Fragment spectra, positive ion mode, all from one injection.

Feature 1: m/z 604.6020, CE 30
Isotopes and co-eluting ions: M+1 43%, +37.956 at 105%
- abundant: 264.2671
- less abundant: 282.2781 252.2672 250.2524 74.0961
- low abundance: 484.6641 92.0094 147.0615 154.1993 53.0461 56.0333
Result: ceramide; Cer 18:1;O2/22:0; C40H79NO3; [M+H-H2O]+. tR 21.8 min.
Annotated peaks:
  282.2781 C18H36NO+
  264.2671 C18H34N+
  252.2672 C17H34N+
  250.2524 C17H32N+
  74.0961 C4H12N+

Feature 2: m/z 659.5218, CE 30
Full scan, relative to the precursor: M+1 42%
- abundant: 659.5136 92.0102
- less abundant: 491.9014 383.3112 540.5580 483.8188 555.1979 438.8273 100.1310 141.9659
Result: No confident match or formula. tR 21.8 min.

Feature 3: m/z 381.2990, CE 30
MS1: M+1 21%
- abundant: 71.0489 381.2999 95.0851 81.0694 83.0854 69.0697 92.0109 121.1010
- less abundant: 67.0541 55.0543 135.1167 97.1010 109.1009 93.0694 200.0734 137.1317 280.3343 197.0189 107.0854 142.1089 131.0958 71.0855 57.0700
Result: The ion is C23H41O4+. May be an in-source fragment. Confidence 0.99. tR 21.9 min.
Annotated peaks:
  381.2999 C23H41O4+ precursor
  137.1317 C10H17+
  135.1167 C10H15+
  121.1010 C9H13+
  109.1009 C8H13+
  107.0854 C8H11+
  97.1010 C7H13+
  95.0851 C7H11+
  93.0694 C7H9+
  83.0854 C6H11+
  81.0694 C6H9+
  71.0855 C5H11+
  71.0489 C4H7O+
  69.0697 C5H9+
  67.0541 C5H7+
  57.0700 C4H9+
  55.0543 C4H7+

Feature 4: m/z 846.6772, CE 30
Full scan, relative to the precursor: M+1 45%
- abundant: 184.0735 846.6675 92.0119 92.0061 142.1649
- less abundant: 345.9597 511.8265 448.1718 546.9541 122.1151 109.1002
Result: No annotation. tR 22.0 min.

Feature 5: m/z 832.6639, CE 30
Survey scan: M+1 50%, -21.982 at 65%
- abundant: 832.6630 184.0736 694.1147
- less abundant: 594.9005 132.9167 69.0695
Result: Unknown. tR 22.0 min.

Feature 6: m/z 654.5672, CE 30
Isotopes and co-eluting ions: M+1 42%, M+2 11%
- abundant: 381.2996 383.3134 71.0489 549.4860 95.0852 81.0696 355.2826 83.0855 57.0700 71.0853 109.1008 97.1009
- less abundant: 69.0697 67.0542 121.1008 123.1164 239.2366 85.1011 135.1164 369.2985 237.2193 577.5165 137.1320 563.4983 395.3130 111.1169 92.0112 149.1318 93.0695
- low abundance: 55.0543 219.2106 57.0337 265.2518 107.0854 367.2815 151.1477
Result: Likely formula C39H72O6 ([M+NH4]+, ion C39H76NO6+). Likely class: Glycerolipids. Confidence 0.97. tR 22.0 min.
Annotated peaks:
  577.5165 C37H69O4+ (C2H7NO2 lost)
  549.4860 C35H65O4+ (C4H11NO2 lost)
  383.3134 C23H43O4+
  381.2996 C23H41O4+
  369.2985 C22H41O4+
  355.2826 C21H39O4+
  265.2518 C18H33O+
  239.2366 C16H31O+
  219.2106 C16H27+
  149.1318 C11H17+
  137.1320 C10H17+
  135.1164 C10H15+
  123.1164 C9H15+
  121.1008 C9H13+
  111.1169 C8H15+
  109.1008 C8H13+
  97.1009 C7H13+
  95.0852 C7H11+
  93.0695 C7H9+
  85.1011 C6H13+
  83.0855 C6H11+
  81.0696 C6H9+
  71.0853 C5H11+
  71.0489 C4H7O+
  69.0697 C5H9+
  67.0542 C5H7+
  57.0700 C4H9+
  57.0337 C3H5O+
  55.0543 C4H7+

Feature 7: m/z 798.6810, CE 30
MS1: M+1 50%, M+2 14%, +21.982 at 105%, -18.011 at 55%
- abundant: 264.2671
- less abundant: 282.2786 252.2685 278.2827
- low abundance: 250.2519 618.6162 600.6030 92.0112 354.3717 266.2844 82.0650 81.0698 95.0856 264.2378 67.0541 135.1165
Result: [M+H]+ of HexCer 18:1;O2/23:0, C47H91NO8 (rule-based lipid annotation). tR 22.1 min.
Annotated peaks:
  618.6162 C41H80NO2+ (C6H12O6 lost)
  282.2786 C18H36NO+
  278.2827 C19H36N+
  264.2671 C18H34N+
  252.2685 C17H34N+
  250.2519 C17H32N+

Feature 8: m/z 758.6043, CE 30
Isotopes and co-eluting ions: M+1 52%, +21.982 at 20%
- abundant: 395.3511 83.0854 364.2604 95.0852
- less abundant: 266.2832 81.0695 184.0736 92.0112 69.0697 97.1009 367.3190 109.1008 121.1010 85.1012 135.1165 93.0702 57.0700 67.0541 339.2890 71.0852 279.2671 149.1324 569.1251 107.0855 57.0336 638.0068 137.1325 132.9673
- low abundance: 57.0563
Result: Likely formula C43H84NO7P ([M+H]+, ion C43H85NO7P+). Likely class: Glycerophospholipids. Confidence 0.97. tR 22.1 min.
Annotated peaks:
  395.3511 C25H47O3+
  367.3190 C23H43O3+
  364.2604 C18H39NO4P+
  339.2890 C21H39O3+
  279.2671 C19H35O+
  266.2832 C18H36N+
  184.0736 C5H15NO4P+
  149.1324 C11H17+
  137.1325 C10H17+
  135.1165 C10H15+
  132.9673 C3H2O4P+
  121.1010 C9H13+
  109.1008 C8H13+
  107.0855 C8H11+
  97.1009 C7H13+
  95.0852 C7H11+
  93.0702 C7H9+
  85.1012 C6H13+
  83.0854 C6H11+
  81.0695 C6H9+
  71.0852 C5H11+
  69.0697 C5H9+
  67.0541 C5H7+
  57.0700 C4H9+
  57.0336 C3H5O+

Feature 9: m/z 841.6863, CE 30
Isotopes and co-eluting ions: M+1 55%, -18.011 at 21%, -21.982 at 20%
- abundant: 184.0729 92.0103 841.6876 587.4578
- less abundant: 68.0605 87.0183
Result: No annotation. tR 22.2 min.

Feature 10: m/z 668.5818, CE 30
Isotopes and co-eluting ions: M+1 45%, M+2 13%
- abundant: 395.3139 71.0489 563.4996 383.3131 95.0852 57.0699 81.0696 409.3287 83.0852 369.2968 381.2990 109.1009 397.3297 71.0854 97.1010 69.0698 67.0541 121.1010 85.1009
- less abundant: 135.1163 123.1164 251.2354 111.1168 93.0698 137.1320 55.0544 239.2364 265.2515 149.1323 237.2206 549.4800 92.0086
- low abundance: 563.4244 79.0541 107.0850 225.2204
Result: Likely formula C40H74O6 ([M+NH4]+, ion C40H78NO6+). Confidence 0.97. tR 22.3 min.
Annotated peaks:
  397.3297 C24H45O4+
  395.3139 C24H43O4+
  381.2990 C23H41O4+
  265.2515 C18H33O+
  251.2354 C17H31O+
  239.2364 C16H31O+
  237.2206 C16H29O+
  225.2204 C15H29O+
  149.1323 C11H17+
  137.1320 C10H17+
  135.1163 C10H15+
  123.1164 C9H15+
  121.1010 C9H13+
  111.1168 C8H15+
  109.1009 C8H13+
  107.0850 C8H11+
  97.1010 C7H13+
  95.0852 C7H11+
  93.0698 C7H9+
  85.1009 C6H13+
  83.0852 C6H11+
  81.0696 C6H9+
  79.0541 C6H7+
  71.0854 C5H11+
  71.0489 C4H7O+
  69.0698 C5H9+
  67.0541 C5H7+
  57.0699 C4H9+
  55.0544 C4H7+

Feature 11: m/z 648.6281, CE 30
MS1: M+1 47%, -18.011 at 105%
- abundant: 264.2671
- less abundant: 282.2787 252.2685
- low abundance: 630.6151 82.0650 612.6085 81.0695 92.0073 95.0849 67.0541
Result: ceramide; Cer 18:1;O2/24:1; C42H81NO3; [M+H]+. tR 22.3 min.
Annotated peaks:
  282.2787 C18H36NO+
  264.2671 C18H34N+
  252.2685 C17H34N+

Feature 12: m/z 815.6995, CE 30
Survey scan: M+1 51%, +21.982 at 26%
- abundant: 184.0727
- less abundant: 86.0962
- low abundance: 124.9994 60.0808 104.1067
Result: Level 3: SM 42:1;O2 | C47H95N2O6P | [M+H]+. tR 22.3 min.
Annotated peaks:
  184.0727 C5H15NO4P+
  86.0962 C5H12N+

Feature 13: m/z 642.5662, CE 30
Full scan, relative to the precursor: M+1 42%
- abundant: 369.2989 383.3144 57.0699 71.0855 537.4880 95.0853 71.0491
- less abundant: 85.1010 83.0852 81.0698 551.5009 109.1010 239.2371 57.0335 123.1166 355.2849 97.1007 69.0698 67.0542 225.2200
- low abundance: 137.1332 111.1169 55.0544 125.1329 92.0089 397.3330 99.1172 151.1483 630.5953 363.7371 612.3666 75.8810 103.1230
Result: Likely formula C38H72O6 ([M+NH4]+, ion C38H76NO6+). Confidence 0.99. tR 22.3 min.
Annotated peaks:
  551.5009 C35H67O4+ (C3H9NO2 lost)
  537.4880 C34H65O4+ (C4H11NO2 lost)
  383.3144 C23H43O4+
  369.2989 C22H41O4+
  239.2371 C16H31O+
  225.2200 C15H29O+
  123.1166 C9H15+
  109.1010 C8H13+
  97.1007 C7H13+
  95.0853 C7H11+
  85.1010 C6H13+
  83.0852 C6H11+
  81.0698 C6H9+
  71.0855 C5H11+
  71.0491 C4H7O+
  69.0698 C5H9+
  67.0542 C5H7+
  57.0699 C4H9+
  57.0335 C3H5O+

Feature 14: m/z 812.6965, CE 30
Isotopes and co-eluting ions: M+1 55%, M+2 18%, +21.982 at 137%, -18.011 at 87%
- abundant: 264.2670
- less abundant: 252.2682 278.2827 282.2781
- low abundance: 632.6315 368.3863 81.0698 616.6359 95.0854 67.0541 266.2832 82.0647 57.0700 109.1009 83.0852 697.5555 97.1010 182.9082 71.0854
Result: HexCer 18:1;O2/24:0, C48H93NO8, [M+H]+; hexosylceramide by its class-specific fragments. tR 22.3 min.
Annotated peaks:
  282.2781 C18H36NO+
  278.2827 C19H36N+
  264.2670 C18H34N+
  252.2682 C17H34N+

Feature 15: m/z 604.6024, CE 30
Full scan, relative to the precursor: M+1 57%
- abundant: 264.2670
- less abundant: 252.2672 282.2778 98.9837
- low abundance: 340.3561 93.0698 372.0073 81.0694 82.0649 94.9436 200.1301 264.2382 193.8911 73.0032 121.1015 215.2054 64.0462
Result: Lipid: Cer 18:1;O2/22:0 (C40H79NO3, [M+H-H2O]+). tR 22.4 min.
Annotated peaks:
  282.2778 C18H36NO+
  264.2670 C18H34N+
  252.2672 C17H34N+

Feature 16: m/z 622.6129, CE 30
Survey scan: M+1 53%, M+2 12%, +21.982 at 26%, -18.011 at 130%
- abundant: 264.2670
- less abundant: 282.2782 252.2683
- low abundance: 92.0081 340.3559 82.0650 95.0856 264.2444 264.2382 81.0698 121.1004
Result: Head-group and chain ions give ceramide: Cer 18:1;O2/22:0, C40H79NO3, [M+H]+. tR 22.4 min.
Annotated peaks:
  282.2782 C18H36NO+
  264.2670 C18H34N+
  252.2683 C17H34N+

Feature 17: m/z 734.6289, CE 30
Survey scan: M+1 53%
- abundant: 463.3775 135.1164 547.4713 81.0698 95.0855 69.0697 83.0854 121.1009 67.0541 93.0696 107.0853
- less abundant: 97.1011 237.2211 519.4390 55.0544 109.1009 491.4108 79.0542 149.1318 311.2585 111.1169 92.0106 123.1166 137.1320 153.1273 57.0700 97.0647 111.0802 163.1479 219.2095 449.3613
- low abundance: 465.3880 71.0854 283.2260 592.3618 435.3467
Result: triacylglycerol; TG 42:3; C45H80O6; [M+NH4]+. tR 22.5 min.
Annotated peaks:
  547.4713 C35H63O4+ (C10H21NO2 lost)
  519.4390 C33H59O4+
  463.3775 C29H51O4+
  449.3613 C28H49O4+
  237.2211 C16H29O+
  219.2095 C16H27+
  163.1479 C12H19+
  153.1273 C10H17O+
  149.1318 C11H17+
  137.1320 C10H17+
  135.1164 C10H15+
  123.1166 C9H15+
  121.1009 C9H13+
  111.1169 C8H15+
  111.0802 C7H11O+
  109.1009 C8H13+
  107.0853 C8H11+
  97.1011 C7H13+
  97.0647 C6H9O+
  95.0855 C7H11+
  93.0696 C7H9+
  83.0854 C6H11+
  81.0698 C6H9+
  79.0542 C6H7+
  71.0854 C5H11+
  69.0697 C5H9+
  67.0541 C5H7+
  57.0700 C4H9+
  55.0544 C4H7+

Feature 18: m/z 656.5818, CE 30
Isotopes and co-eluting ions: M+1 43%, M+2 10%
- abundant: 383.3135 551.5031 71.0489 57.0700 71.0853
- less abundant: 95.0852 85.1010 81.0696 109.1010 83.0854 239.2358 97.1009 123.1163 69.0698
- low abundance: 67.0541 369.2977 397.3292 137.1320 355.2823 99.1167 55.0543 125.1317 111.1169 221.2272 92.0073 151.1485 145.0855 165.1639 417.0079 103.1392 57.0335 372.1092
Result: Likely formula C39H74O6 ([M+NH4]+, ion C39H78NO6+). Likely class: Glycerolipids. Confidence 1.00. tR 22.6 min.
Annotated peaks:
  551.5031 C35H67O4+ (C4H11NO2 lost)
  383.3135 C23H43O4+
  239.2358 C16H31O+
  123.1163 C9H15+
  109.1010 C8H13+
  97.1009 C7H13+
  95.0852 C7H11+
  85.1010 C6H13+
  83.0854 C6H11+
  81.0696 C6H9+
  71.0853 C5H11+
  71.0489 C4H7O+
  69.0698 C5H9+
  67.0541 C5H7+
  57.0700 C4H9+

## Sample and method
Sample origin: Mus musculus
Mass spectrometer: Thermo Q Exactive Orbitrap
Preparation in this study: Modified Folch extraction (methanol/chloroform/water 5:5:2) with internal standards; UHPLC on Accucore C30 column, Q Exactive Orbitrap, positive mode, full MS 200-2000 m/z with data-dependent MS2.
This injection: dose: 100 uM; strain: 3T3-L1; material: differentiated adipocytes (cultured cells); treatment: odd-chain fatty acid mix (FA 15:0, FA 17:0); genotype: wild type; time: 96 h
Title: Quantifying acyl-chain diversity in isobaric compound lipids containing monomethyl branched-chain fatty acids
